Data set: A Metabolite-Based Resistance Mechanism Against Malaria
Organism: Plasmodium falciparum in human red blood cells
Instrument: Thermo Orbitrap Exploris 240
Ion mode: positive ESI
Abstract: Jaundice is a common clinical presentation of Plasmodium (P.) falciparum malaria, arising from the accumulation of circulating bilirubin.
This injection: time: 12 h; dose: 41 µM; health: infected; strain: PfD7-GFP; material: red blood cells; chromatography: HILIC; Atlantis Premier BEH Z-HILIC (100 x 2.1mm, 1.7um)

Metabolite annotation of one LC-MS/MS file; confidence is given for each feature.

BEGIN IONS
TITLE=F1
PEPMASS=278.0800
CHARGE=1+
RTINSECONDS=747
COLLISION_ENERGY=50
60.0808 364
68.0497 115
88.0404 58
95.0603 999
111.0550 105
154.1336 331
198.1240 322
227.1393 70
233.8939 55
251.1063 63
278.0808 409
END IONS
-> Assigned ions: 198.1240 C9H16N3O2+, 154.1336 C8H16N3+, 111.0550 C5H7N2O+, 95.0603 C5H7N2+, 68.0497 C4H6N+, 60.0808 C3H10N+. C9H16N3O5S+; most likely C9H16N3O5S as [M]+. No structure assigned. Likely class: Carboxylic acids and derivatives.
Candidates, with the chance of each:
0.15 C[N+](C)(C)C(Cc1cnc(S(=O)(=O)O)[nH]1)C(=O)[O-] as [M]+
0.09 C[N+](C)(C)C(Cc1cn(S(=O)(=O)O)cn1)C(=O)O as [M]+ (in silico)
0.76 none of these

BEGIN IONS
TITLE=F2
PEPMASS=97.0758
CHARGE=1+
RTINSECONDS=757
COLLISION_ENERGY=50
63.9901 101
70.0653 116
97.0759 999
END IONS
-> Composition C5H9N2+; not identified further.

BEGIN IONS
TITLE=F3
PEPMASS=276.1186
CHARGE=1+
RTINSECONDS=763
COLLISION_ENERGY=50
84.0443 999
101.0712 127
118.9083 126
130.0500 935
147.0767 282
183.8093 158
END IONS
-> Fragment formulas: 147.0767 C5H11N2O3+, 130.0500 C5H8NO3+, 101.0712 C4H9N2O+, 84.0443 C4H6NO+. Composition C10H18N3O6+; not identified further.

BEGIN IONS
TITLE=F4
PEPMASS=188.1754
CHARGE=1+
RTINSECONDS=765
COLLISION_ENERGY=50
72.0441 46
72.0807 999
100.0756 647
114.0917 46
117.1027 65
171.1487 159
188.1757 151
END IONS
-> Fragment formulas: 171.1487 C9H19N2O+, 117.1027 C5H13N2O+, 100.0756 C5H10NO+, 72.0807 C4H10N+. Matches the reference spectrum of N1-Acetylspermidine. Formula C9H21N3O, ion [M+H]+, structure CC(=O)NCCCNCCCCN.

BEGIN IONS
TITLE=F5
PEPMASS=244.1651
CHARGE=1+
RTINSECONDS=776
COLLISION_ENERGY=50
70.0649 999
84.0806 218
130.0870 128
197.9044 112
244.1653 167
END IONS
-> Assigned ions: 130.0870 C6H12NO2+, 84.0806 C5H10N+, 70.0649 C4H8N+. C11H22N3O3+; most likely C11H21N3O3 as [M+H]+. No structure assigned. Likely class: Carboxylic acids and derivatives.
Candidates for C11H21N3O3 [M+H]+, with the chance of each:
0.15 prolyllysine, NCCCCC(NC(=O)C1CCCN1)C(=O)O
0.05 N6-Prolyl-Lysine, NC(CCCCNC(=O)C1CCCN1)C(=O)O
0.80 none of these

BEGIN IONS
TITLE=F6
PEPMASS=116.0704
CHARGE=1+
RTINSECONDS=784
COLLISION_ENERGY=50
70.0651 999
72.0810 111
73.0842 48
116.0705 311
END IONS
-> Fragments: 72.0810 C4H10N+, 70.0651 C4H8N+. Composition C5H10NO2+; not identified further. Likely class: Carboxylic acids and derivatives. May be an in-source fragment.

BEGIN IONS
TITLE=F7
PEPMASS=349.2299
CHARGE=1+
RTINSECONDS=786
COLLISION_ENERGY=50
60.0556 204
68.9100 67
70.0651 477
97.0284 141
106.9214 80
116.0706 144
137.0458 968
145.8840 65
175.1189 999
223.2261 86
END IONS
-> Assigned ions: 175.1189 C6H15N4O2+, 137.0458 C5H5N4O+, 116.0706 C5H10NO2+, 97.0284 C5H5O2+, 70.0651 C4H8N+. Composition C12H29N8O4+; not identified further.

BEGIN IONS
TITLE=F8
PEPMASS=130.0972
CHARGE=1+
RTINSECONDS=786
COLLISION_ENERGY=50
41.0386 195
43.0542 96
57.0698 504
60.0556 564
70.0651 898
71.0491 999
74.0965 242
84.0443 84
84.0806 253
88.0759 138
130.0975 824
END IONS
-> Peaks explained: 71.0491 C4H7O+, 70.0651 C4H8N+. Composition C5H12N3O+; not identified further. May be an in-source fragment.

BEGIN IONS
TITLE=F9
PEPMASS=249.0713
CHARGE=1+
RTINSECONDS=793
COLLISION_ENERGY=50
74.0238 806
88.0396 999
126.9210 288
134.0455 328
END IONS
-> Fragments: 134.0455 C4H8NO4+, 88.0396 C3H6NO2+, 74.0238 C2H4NO2+. Composition C8H13N2O7+; not identified further. Likely class: Carboxylic acids and derivatives.
Candidates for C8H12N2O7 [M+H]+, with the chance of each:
0.11 Aspartyl-Aspartate, NC(CC(=O)O)C(=O)NC(CC(=O)O)C(=O)O
0.04 2-((S)-3-Amino-3-carboxypropanamido)succinic acid, NC(CC(=O)NC(CC(=O)O)C(=O)O)C(=O)O
0.85 none of these

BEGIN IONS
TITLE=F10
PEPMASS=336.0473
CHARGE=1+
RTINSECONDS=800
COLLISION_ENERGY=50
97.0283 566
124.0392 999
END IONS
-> Fragments: 124.0392 C6H6NO2+, 97.0283 C5H5O2+. [M+H]+ of C11H14NO9P: nicotinate mononucleotide, O=C([O-])c1ccc[n+](C2OC(COP(=O)(O)O)C(O)C2O)c1.
Candidates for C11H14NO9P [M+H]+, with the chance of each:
0.95 nicotinate mononucleotide, O=C([O-])c1ccc[n+](C2OC(COP(=O)(O)O)C(O)C2O)c1
0.05 none of these

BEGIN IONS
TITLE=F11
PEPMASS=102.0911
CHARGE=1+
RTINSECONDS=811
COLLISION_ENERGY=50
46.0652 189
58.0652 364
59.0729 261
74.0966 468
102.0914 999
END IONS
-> Main product ions: 74.0966 C4H12N+, 58.0652 C3H8N+. Composition C5H12NO+; not identified further.

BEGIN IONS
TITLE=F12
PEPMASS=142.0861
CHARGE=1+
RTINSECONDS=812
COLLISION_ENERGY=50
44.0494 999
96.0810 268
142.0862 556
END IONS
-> C7H12NO2+; most likely C7H11NO2 as [M+H]+. No structure assigned.
Candidates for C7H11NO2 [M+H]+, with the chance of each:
0.11 Arecaidine, CN1CCC=C(C(=O)O)C1
0.07 1-methyl-3,6-dihydro-2H-pyridine-6-carboxylic acid, CN1CCC=CC1C(=O)O
0.82 none of these

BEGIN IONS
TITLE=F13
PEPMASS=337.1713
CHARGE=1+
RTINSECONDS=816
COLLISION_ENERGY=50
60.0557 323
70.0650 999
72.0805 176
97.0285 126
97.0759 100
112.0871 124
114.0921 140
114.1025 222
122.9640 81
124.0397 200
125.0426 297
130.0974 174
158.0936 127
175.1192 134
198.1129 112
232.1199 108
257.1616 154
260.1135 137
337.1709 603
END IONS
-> Peaks explained: 130.0974 C5H12N3O+, 124.0397 C6H6NO2+, 114.1025 C5H12N3+, 114.0921 C6H12NO+, 72.0805 C4H10N+, 70.0650 C4H8N+. C12H25N4O7+; most likely C12H24N4O7 as [M+H]+. No structure assigned.
Candidates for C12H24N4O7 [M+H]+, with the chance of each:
0.04 NC(N)=NCCCC(NCC(=O)C(O)C(O)C(O)CO)C(=O)O
0.04 N2-Fructopyranosylarginine, N=C(N)NCCCC(NCC1(O)OCC(O)C(O)C1O)C(=O)O
0.04 NC(N)=NCCCC(N)C(=O)OCC1OC(O)C(O)C(O)C1O
0.88 none of these

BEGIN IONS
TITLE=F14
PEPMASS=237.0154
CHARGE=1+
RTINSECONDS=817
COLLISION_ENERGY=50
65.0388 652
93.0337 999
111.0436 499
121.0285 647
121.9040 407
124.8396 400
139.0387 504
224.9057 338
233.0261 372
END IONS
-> Composition C7H10O7P+; not identified further.
Candidates, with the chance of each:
0.24 shikimate-3-phosphate, O=C(O)C1=CC(OP(=O)(O)O)C(O)C(O)C1 as [M+H-H2O]+
0.05 O=C1C=C(COP(=O)(O)O)C(O)C2OC12 as [M+H]+ (in silico)
0.71 none of these

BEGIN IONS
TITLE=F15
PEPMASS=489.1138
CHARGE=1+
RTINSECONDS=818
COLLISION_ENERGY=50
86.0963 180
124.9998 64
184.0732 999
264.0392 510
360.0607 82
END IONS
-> Marker ions: 184.0732 phosphocholine head group. [M]+ of Citicoline (C14H27N4O11P2); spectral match. C[N+](C)(C)CCOP(=O)(O)OP(=O)(O)OCC1OC(n2ccc(N)nc2=O)C(O)C1O

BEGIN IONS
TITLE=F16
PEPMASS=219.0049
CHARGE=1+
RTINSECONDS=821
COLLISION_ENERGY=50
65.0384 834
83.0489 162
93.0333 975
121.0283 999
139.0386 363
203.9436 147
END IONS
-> Fragment formulas: 121.0283 C7H5O2+, 93.0333 C6H5O+, 65.0384 C5H5+. Composition C7H8O6P+; not identified further.

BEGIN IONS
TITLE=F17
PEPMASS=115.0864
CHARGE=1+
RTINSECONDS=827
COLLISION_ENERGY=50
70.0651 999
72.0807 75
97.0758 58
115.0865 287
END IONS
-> Fragment formulas: 97.0758 C5H9N2+, 72.0807 C4H10N+, 70.0651 C4H8N+. Composition C5H11N2O+; not identified further.

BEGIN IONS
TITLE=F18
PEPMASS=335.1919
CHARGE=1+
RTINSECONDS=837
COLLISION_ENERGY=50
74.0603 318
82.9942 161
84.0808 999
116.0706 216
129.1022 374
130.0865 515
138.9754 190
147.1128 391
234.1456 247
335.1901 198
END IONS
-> Main product ions: 147.1128 C6H15N2O2+, 130.0865 C6H12NO2+, 129.1022 C6H13N2O+, 116.0706 C5H10NO2+, 84.0808 C5H10N+, 74.0603 C3H8NO+. C13H27N4O6+; most likely C13H26N4O6 as [M+H]+. No structure assigned.
Candidates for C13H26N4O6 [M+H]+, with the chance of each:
0.46 Thr-Ser-Lys, CC(O)C(N)C(=O)NC(CO)C(=O)NC(CCCCN)C(=O)O
0.54 none of these

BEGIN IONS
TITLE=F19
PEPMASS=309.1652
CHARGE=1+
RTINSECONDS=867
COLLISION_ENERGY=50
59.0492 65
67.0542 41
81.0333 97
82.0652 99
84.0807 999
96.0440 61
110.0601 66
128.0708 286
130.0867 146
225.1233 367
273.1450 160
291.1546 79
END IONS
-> Main product ions: 225.1233 C11H17N2O3+, 84.0807 C5H10N+. [M+H]+ of C12H24N2O7. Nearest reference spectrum fructosyl-lysine, NC(CCCCNCC(=O)C(O)C(O)C(O)CO)C(=O)O; the fit is partial, so an isomer is as likely.

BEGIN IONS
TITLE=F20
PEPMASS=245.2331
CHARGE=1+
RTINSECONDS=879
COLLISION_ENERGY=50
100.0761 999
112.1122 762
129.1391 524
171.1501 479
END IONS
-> Assigned ions: 129.1391 C7H17N2+, 112.1122 C7H14N+, 100.0761 C5H10NO+. [M+H]+ of C12H28N4O: N1-acetylspermine, CC(=O)NCCCNCCCCNCCCN.
Candidates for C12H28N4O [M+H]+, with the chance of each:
0.93 N1-acetylspermine, CC(=O)NCCCNCCCCNCCCN
0.07 none of these

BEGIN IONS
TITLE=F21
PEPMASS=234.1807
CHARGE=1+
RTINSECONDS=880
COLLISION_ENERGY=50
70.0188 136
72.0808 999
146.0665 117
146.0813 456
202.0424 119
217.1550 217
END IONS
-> Fragments: 146.0813 C6H12NO3+, 72.0808 C4H10N+. C10H24N3O3+; most likely C10H23N3O3 as [M+H]+. No structure assigned.
Candidates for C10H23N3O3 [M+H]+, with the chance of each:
0.17 NCCCCNCCCNC(=O)C(O)CO (in silico)
0.05 NCCCNCCCCNC(=O)C(O)CO (in silico)
0.78 none of these

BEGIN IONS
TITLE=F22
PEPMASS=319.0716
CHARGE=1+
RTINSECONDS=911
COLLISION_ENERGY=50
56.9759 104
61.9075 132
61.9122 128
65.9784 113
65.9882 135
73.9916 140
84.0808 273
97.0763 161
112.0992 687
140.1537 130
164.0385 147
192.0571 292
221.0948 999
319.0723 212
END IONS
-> Fragment formulas: 221.0948 C8H17N2O3S+, 97.0763 C5H9N2+, 84.0808 C5H10N+. C8H20N2O7PS+; most likely C8H19N2O7PS as [M+H]+. No structure assigned.
Candidates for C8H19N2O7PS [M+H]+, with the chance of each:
0.24 O=P(O)(O)OCCN1CCN(CCS(=O)(=O)O)CC1 (in silico)
0.76 none of these

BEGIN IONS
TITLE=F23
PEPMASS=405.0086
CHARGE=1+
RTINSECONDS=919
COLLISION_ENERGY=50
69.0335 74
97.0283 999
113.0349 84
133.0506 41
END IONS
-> Fragment formulas: 113.0349 C4H5N2O2+, 97.0283 C5H5O2+, 69.0335 C4H5O+. Uridine 5'-diphosphate, O=c1ccn(C2OC(COP(=O)(O)OP(=O)(O)O)C(O)C2O)c(=O)[nH]1 or a close isomer (C9H14N2O12P2, [M+H]+). Likely class: Pyrimidine nucleotides.
